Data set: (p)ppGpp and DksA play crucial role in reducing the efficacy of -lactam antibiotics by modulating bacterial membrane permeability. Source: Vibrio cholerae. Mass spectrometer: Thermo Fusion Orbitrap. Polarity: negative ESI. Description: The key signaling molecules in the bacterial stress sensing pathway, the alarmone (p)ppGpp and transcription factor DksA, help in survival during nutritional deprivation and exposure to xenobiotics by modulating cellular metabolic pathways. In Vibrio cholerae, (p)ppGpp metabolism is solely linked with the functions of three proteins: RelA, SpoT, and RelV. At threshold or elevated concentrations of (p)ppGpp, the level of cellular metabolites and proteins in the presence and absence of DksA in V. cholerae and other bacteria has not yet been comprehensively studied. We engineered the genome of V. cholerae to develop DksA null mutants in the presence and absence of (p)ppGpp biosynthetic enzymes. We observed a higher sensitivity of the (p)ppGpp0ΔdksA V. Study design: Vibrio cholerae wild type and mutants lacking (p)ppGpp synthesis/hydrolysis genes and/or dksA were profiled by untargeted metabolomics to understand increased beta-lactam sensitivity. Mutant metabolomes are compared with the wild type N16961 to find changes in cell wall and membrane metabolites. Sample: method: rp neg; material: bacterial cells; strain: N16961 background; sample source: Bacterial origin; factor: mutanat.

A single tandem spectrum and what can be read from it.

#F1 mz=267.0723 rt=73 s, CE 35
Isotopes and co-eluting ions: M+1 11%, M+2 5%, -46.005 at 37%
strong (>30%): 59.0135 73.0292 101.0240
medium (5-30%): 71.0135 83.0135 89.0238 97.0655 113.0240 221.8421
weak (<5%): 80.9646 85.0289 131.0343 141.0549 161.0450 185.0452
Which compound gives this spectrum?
Fragments: 161.0450 C6H9O5-, 101.0240 C4H5O3-, 89.0238 C3H5O3-, 73.0292 C3H5O2-, 71.0135 C3H3O2-, 59.0135 C2H3O2-. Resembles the [M+HCOO]- spectrum of Rhamnose (CC(O)C(O)C(O)C(O)C=O, m/z 209.0667); the precursor differs by +C2H2O2. Ion C9H15O9-, neutral C8H14O7. The formula is firmer than the structure.
